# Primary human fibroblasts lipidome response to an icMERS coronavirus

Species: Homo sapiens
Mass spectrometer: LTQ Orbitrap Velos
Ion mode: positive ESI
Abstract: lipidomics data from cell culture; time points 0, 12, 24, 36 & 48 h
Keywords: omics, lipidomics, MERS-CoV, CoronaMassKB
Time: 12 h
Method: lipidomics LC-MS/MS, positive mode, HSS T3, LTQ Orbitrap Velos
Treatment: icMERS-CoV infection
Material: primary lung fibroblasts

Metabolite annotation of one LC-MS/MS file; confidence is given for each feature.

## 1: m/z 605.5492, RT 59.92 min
95.0852 40 C7H11+
97.1009 24 C7H13+
109.1010 30 C8H13+
111.1167 14 C8H15+
121.1010 19 C9H13+
123.1167 14 C9H15+
135.1168 18 C10H15+
247.2421 10 C18H31+
265.2525 19 C18H33O+
605.5497 100 C39H73O4+ (precursor)
Assignment: Likely formula C39H74O5 ([M+H-H2O]+, ion C39H73O4+). Likely class: Glycerolipids.

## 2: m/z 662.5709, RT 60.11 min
95.0851 25 C7H11+
109.1003 10 C8H13+
121.1011 12 C9H13+
135.1165 10 C10H15+
271.2407 12 C20H31+
289.2520 13 C20H33O+
337.2749 9
339.2890 100 C21H39O3+
363.2895 62 C23H39O3+
627.5332 10 C41H71O4+ (H2O + NH3 lost)
Assignment: Fragments are those of a diacylglycerol. Mass fits DG 18:1_20:3, C41H72O5, as [M+NH4]+.

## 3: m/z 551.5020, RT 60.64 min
95.0852 30 C7H11+
97.1009 10 C7H13+
109.1010 23 C8H13+
111.1167 4 C8H15+
123.1168 13 C9H15+
137.1325 8 C10H17+
151.1481 3 C11H19+
221.2265 4 C16H29+
239.2370 22 C16H31O+
551.5034 100 C35H67O4+ (precursor)
Assignment: Composition C35H67O4+; not identified further. Likely class: Glycerolipids.

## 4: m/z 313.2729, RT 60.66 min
95.0852 48 C7H11+
97.1009 14 C7H13+
103.0751 9 C5H11O2+
109.1010 30 C8H13+
117.0909 4 C6H13O2+ (C13H24O lost)
123.1168 13 C9H15+ (C10H22O3 lost)
137.1323 6 C10H17+ (C9H20O3 lost)
239.2369 6 C16H31O+ (C3H6O2 lost)
257.2474 26 C16H33O2+ (C3H4O lost)
313.2735 100 C19H37O3+ (precursor)
Assignment: Composition C19H37O3+; not identified further. Likely class: Glycerolipids.

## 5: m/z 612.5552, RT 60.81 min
95.0852 3
109.1007 2
264.2683 100 C18H34N+
265.2530 2
313.2733 34 C19H37O3+
339.2890 28 C21H39O3+
356.0689 3
357.0680 4
510.5233 3
577.5179 16 C37H69O4+ (H2O + NH3 lost)
Assignment: Composition C37H74NO5+; not identified further. Likely class: Glycerolipids.

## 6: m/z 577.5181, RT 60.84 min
95.0853 33 C7H11+
97.1010 16 C7H13+
109.1011 26 C8H13+
121.1011 11 C9H13+
123.1169 13 C9H15+
135.1170 11 C10H15+
239.2371 12 C16H31O+
247.2423 7 C18H31+
265.2527 18 C18H33O+
577.5189 100 C37H69O4+ (precursor)
Assignment: Composition C37H69O4+; not identified further. Likely class: Glycerolipids.

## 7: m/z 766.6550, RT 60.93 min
252.2691 13 C17H34N+
264.2687 100 C18H34N+
265.2721 9
282.2795 13 C18H36NO+
340.3579 3
574.5931 2
586.5937 3
588.6086 5 C40H78NO+ (C6H10O6 lost)
604.6040 3
766.6565 1 C46H88NO7+ (precursor)
Assignment: Likely formula C46H89NO8 ([M+H-H2O]+, ion C46H88NO7+).

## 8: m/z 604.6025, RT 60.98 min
95.0852 1
121.1011 1
252.2686 12 C17H34N+
264.2684 100 C18H34N+
282.2791 21 C18H36NO+
340.3571 3
586.5920 2
604.6026 2 C40H78NO2+ (precursor)
Assignment: Cer 18:1;O2/22:0, C40H79NO3, [M+H-H2O]+; ceramide by its class-specific fragments.

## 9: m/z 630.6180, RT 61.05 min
95.0850 1
109.1010 1
121.1008 1
252.2684 11 C17H34N+
264.2683 100 C18H34N+
282.2791 19 C18H36NO+
612.6058 2
630.6219 2 C42H80NO2+ (precursor)
Assignment: Cer 18:1;O2/24:1, C42H81NO3, [M+H-H2O]+; ceramide by its class-specific fragments.

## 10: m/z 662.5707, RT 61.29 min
95.0851 9 C7H11+
119.0857 6 C9H11+
133.1008 8 C10H13+
171.1169 5 C13H15+
189.1639 6 C14H21+
203.1795 21 C15H23+
269.2263 16 C20H29+
287.2365 14 C20H31O+
341.3045 100 C21H41O3+
361.2728 14 C23H37O3+
Assignment: DG 18:0_20:4, C41H72O5, [M+NH4]+ (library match).

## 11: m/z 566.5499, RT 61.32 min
282.2793 100 C18H36NO+
283.2632 4 C18H35O2+
300.2897 31 C18H38NO2+
310.3104 82 C20H40NO+
311.2935 4
328.3211 24 C20H42NO2+
Assignment: Likely formula C36H71NO3 ([M+H]+, ion C36H72NO3+). Likely class: Fatty Acyls.
Ranked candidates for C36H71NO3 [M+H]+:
- N-hexadecanoyl-N-(2-hydroxyethyl)octadecanamide, CCCCCCCCCCCCCCCCCC(=O)N(CCO)C(=O)CCCCCCCCCCCCCCC 6%
- CCCCCCCCCCCCCCCCCC(=O)NCCOC(=O)CCCCCCCCCCCCCCC (in silico) 3%
- CCCCCCCCCCCCCCCCCC(=O)OCCNC(=O)CCCCCCCCCCCCCCC (in silico) 3%
- other 88%

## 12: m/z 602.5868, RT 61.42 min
224.2373 10 C15H30N+
236.2374 100 C16H30N+
250.2531 6 C17H32N+
252.2686 10 C17H34N+
254.2479 18 C16H32NO+
264.2685 83 C18H34N+
282.2793 15 C18H36NO+
572.5764 3
584.5771 6 C40H74NO+ (H2O lost)
602.5870 12 C40H76NO2+ (precursor)
Assignment: Cer 40:2;O2, C40H77NO3, [M+H-H2O]+; ceramide by its class-specific fragments.

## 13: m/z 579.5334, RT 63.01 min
95.0852 30 C7H11+
97.1009 13 C7H13+
109.1010 22 C8H13+
111.1166 6 C8H15+
123.1167 14 C9H15+
137.1324 7 C10H17+
151.1481 3 C11H19+
239.2368 12 C16H31O+
267.2679 7 C18H35O+
579.5340 100 C37H71O4+ (precursor)
Assignment: Composition C37H71O4+; not identified further.

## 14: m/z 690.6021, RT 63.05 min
95.0851 34 C7H11+
105.0696 15 C8H9+
109.1009 22 C8H13+
121.1010 15 C9H13+
133.1008 18 C10H13+
135.1167 16 C10H15+
184.0731 100 C9H12O4+•
315.2675 27 C22H35O+
341.3046 72 C21H41O3+
389.3054 31 C25H41O3+
Assignment: Lipid DG 18:0_22:4 (C43H76O5, [M+NH4]+), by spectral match. (diacylglycerol)

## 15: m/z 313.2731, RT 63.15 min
95.0852 43 C7H11+
97.1009 12 C7H13+
103.0752 6 C5H11O2+
109.1010 25 C8H13+
117.0911 4 C6H13O2+ (C13H24O lost)
123.1166 12 C9H15+ (C10H22O3 lost)
137.1323 4 C10H17+ (C9H20O3 lost)
239.2371 5 C16H31O+ (C3H6O2 lost)
257.2475 21 C16H33O2+ (C3H4O lost)
313.2735 100 C19H37O3+ (precursor)
Assignment: Composition C19H37O3+; not identified further. Likely class: Glycerolipids.

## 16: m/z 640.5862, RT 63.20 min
264.2683 100 C18H34N+
283.2632 25 C18H35O2+
296.3310 45 C20H42N+
440.4458 28 C28H58NO2+
454.4608 36 C29H60NO2+ (C10H18O3 lost)
468.4774 25 C30H62NO2+ (C9H16O3 lost)
524.5397 28 C34H70NO2+ (C5H8O3 lost)
538.5543 30 C35H72NO2+ (C4H6O3 lost)
552.5720 19 C36H74NO2+ (C3H4O3 lost)
622.6591 22
Assignment: Composition C39H78NO5+; not identified further.

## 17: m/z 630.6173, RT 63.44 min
95.0853 1
121.1012 1
252.2691 15 C17H34N+
253.2726 2
264.2686 100 C18H34N+
265.2719 13
282.2794 24 C18H36NO+
283.2825 3
612.6089 2
630.6195 1 C42H80NO2+ (precursor)
Assignment: [M+H-H2O]+ of Cer 18:1;O2/24:1, C42H81NO3 (rule-based lipid annotation).

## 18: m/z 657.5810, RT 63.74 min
173.1325 9 C13H17+
201.1638 21 C15H21+
215.1793 21 C16H23+
264.2684 28
265.2718 16
295.2416 19 C22H31+
313.2524 100 C22H33O+
331.2629 11 C22H35O2+
387.2890 26 C25H39O3+
657.5795 57 C43H77O4+ (precursor)
Assignment: Composition C43H77O4+; not identified further. Likely class: Glycerolipids.

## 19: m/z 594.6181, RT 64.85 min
95.0852 3 C7H11+
239.2366 24 C16H31O+
267.2679 42 C18H35O+
295.2993 38 C20H39O+
310.3084 7
323.3304 21 C22H43O+
326.3384 2
328.3204 2 C20H42NO2+
576.6073 20 C39H78NO+ (H2O lost)
594.6164 100 C39H80NO2+ (precursor)
Assignment: Level 4: C39H79NO2 | [M+H]+.

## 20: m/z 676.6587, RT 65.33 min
95.0846 7 C7H11+
109.1010 10 C8H13+
152.9174 6
184.0737 20
252.2656 8
264.2681 100 C18H34N+
271.9141 6
282.2797 14 C18H36NO+
630.6544 6 C43H84NO+ (CH2O2 lost)
658.6489 32 C44H84NO2+ (H2O lost)
Assignment: ceramide; Cer 18:1;O2/26:1; C44H85NO3; [M+H]+.

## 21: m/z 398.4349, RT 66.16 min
100.1116 1
114.1278 1
282.3146 1
296.3313 2
310.3468 85 C21H44N+ (C5H12O lost)
311.3544 9
312.3620 7 C21H46N+ (C5H10O lost)
328.3573 64 C21H46NO+ (C5H10 lost)
354.4102 3 C24H52N+ (C2H4O lost)
398.4352 100 C26H56NO+ (precursor)
Assignment: Composition C26H56NO+; not identified further.

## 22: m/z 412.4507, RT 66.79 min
171.0051 1
189.0157 4
216.2321 5 C13H30NO+ (C14H28 lost)
282.3156 64 C19H40N+ (C8H18O lost)
283.3233 6
284.3311 31 C19H42N+ (C8H16O lost)
300.3261 100 C19H42NO+ (C8H16 lost)
301.1408 14
368.4259 3
412.4511 45 C27H58NO+ (precursor)
Assignment: Likely formula C27H58NO ([M]+, ion C27H58NO+). Likely class: Organonitrogen compounds.

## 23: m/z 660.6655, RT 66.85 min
252.2689 13 C17H34N+
264.2685 100 C18H34N+
265.2719 9
280.2999 4
282.2793 22 C18H36NO+
292.3000 32 C20H38N+
293.3032 3
310.3105 6 C20H40NO+
396.4200 3
642.6552 2
Assignment: Cer 44:1;O2, C44H87NO3, [M+H-H2O]+; ceramide by its class-specific fragments.

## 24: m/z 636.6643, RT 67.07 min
268.2997 100 C18H38N+
281.2475 12 C18H33O2+
284.2946 26 C18H38NO+
286.3110 12 C18H40NO+
314.3042 13 C19H40NO2+
338.3417 12 C22H44NO+
340.3562 21 C22H46NO+
368.3877 29 C24H50NO+
370.3668 11 C23H48NO2+
618.6555 60 C42H84NO+ (H2O lost)
Assignment: Likely formula C42H85NO2 ([M+H]+, ion C42H86NO2+).
Ranked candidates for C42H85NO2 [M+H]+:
- N-[(2S,3R)-3-hydroxyoctadecan-2-yl]tetracosanamide, CCCCCCCCCCCCCCCCCCCCCCCC(=O)NC(C)C(O)CCCCCCCCCCCCCCC 12%
- CCCCCCCCCCCCCCCCCCCCCCCC(=O)NCCC(O)CCCCCCCCCCCCCCC (in silico) 5%
- N-(1-hydroxyoctadecan-2-yl)tetracosanamide, CCCCCCCCCCCCCCCCCCCCCCCC(=O)NC(CO)CCCCCCCCCCCCCCCC 3%
- other 80%

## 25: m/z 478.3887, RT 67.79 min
95.0850 88 C7H11+
104.1424 69
109.1003 100 C8H13+
111.1166 92 C8H15+
123.1170 80 C9H15+
154.1730 56
154.1794 52
294.0787 65
375.8676 64
Assignment: Composition C29H52NO4+; not identified further.

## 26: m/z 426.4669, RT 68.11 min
100.1120 2
114.1274 2
282.3158 2
324.3624 3
338.3778 100 C23H48N+ (C5H12O lost)
339.3856 3
340.3936 9 C23H50N+ (C5H10O lost)
356.3886 78 C23H50NO+ (C5H10 lost)
382.4402 4
426.4665 50 C28H60NO+ (precursor)
Assignment: Composition C28H60NO+; not identified further. Likely class: Organonitrogen compounds.

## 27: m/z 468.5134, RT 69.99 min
272.2951 10 C17H38NO+ (C14H28 lost)
282.3153 3
324.3626 2
338.3783 73 C23H48N+ (C8H18O lost)
339.3858 5
340.3940 32 C23H50N+ (C8H16O lost)
356.3890 100 C23H50NO+ (C8H16 lost)
412.4521 2
424.4876 4 C29H62N+ (C2H4O lost)
468.5138 77 C31H66NO+ (precursor)
Assignment: Likely formula C31H66NO ([M]+, ion C31H66NO+).

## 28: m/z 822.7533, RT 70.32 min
95.0853 16 C7H11+
109.1011 12 C8H13+
123.1169 8 C9H15+
184.0735 22
239.2371 12 C16H31O+
265.2527 9 C18H33O+
523.4720 58 C33H63O4+
549.4874 100 C35H65O4+
551.5032 31 C35H67O4+
577.5187 51 C37H69O4+
Assignment: Lipid: TG 48:1 (C51H96O6, [M+NH4]+).

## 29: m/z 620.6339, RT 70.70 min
95.0853 11 C7H11+
109.1011 7 C8H13+
123.1168 4
282.3156 18 C19H40N+
298.3103 83 C19H40NO+
326.3419 17 C21H44NO+
338.3781 100 C23H48N+
354.3731 87 C23H48NO+
364.3938 12 C25H50N+
382.4042 85 C25H52NO+
Assignment: Composition C41H82NO2+; not identified further.

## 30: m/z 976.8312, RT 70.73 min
91.0538 70 C7H7+
95.0852 99 C7H11+
109.1010 66 C8H13+
119.0855 73 C9H11+
121.1011 80 C9H13+
131.0854 66 C10H11+
133.1012 71 C10H13+
135.1169 69 C10H15+
627.5336 100 C41H71O4+
629.5497 76 C41H73O4+
Assignment: Composition C63H110NO6+; not identified further. Likely class: Glycerolipids.

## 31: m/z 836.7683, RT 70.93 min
95.0852 78 C7H11+
97.1010 29 C7H13+
109.1011 46 C8H13+
121.1010 31 C9H13+
123.1169 29 C9H15+
135.1169 27 C10H15+
184.0733 100
537.4868 25 C34H65O4+
551.5028 31 C35H67O4+
563.5034 72 C36H67O4+
Assignment: Level 3: TG 49:1 | C52H98O6 | [M+NH4]+.

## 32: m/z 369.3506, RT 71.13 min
109.1011 9 C8H13+
135.1169 14 C10H15+
147.1168 21 C11H15+
149.1324 7 C11H17+
161.1324 20 C12H17+
175.1481 9 C13H19+ (C14H26 lost)
215.1794 8 C16H23+ (C11H22 lost)
243.2106 8 C18H27+ (C9H18 lost)
259.2421 8 C19H31+ (C8H14 lost)
369.3516 100 C27H45+ (precursor)
Assignment: Composition C27H45+; not identified further.

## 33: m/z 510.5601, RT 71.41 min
254.2838 2
272.2948 100 C17H38NO+
282.3154 11 C19H40N+
300.3259 40 C19H42NO+
338.3779 26 C23H48N+ (C11H24O lost)
339.3859 2
340.3937 13 C23H50N+ (C11H22O lost)
356.3886 34 C23H50NO+ (C11H22 lost)
466.5339 1
510.5594 26 C34H72NO+ (precursor)
Assignment: Likely formula C34H72NO ([M]+, ion C34H72NO+).
Ranked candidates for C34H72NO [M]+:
- CCCCCCCCCCCCCCCCC[N+](CCO)(CCCC)CCCCCCCCCCC (in silico) 14%
- other 86%

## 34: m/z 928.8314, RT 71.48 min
95.0853 28 C7H11+
109.1011 22 C8H13+
121.1012 20 C9H13+
265.2527 21 C18H33O+
577.5189 26 C37H69O4+
603.5350 29 C39H71O4+
605.5507 71 C39H73O4+
627.5344 52 C41H71O4+
629.5505 100 C41H73O4+
655.5660 28 C43H75O4+
Assignment: [M+NH4]+ of TG 56:4, C59H106O6 (rule-based lipid annotation).

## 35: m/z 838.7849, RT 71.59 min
95.0852 14 C7H11+
146.9818 13
184.0733 64
239.2370 13 C16H31O+
537.4877 26 C34H65O4+
551.5027 48 C35H67O4+
565.5181 100 C36H69O4+
579.5333 25 C37H71O4+
655.6186 91
779.6113 31
Assignment: Lipid: TG 49:0 (C52H100O6, [M+NH4]+).

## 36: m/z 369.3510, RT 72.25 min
109.1011 6 C8H13+
135.1169 10 C10H15+
147.1169 14 C11H15+
149.1325 5 C11H17+
161.1326 13 C12H17+
175.1481 6 C13H19+ (C14H26 lost)
215.1796 5 C16H23+ (C11H22 lost)
243.2108 7 C18H27+ (C9H18 lost)
259.2421 5 C19H31+ (C8H14 lost)
369.3518 100 C27H45+ (precursor)
Assignment: Composition C27H45+; not identified further. Likely class: Steroids and steroid derivatives.

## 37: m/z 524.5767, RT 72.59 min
268.2999 10 C18H38N+
296.3311 9 C20H42N+
328.3580 3 C21H46NO+ (C14H28 lost)
338.3779 7 C23H48N+ (C12H26O lost)
356.3888 43 C23H50NO+ (C12H24 lost)
366.4093 4 C25H52N+ (C10H22O lost)
370.4040 6 C24H52NO+ (C11H22 lost)
426.4663 2
506.5648 5 C35H72N+ (H2O lost)
524.5756 100 C35H74NO+ (precursor)
Assignment: Composition C35H74NO+; not identified further.

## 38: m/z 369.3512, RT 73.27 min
109.1011 6 C8H13+
135.1169 10 C10H15+
147.1169 15 C11H15+
149.1325 6 C11H17+
161.1325 14 C12H17+
175.1481 6 C13H19+ (C14H26 lost)
215.1796 5 C16H23+ (C11H22 lost)
243.2108 7 C18H27+ (C9H18 lost)
259.2422 6 C19H31+ (C8H14 lost)
369.3518 100 C27H45+ (precursor)
Assignment: Composition C27H45+; not identified further.
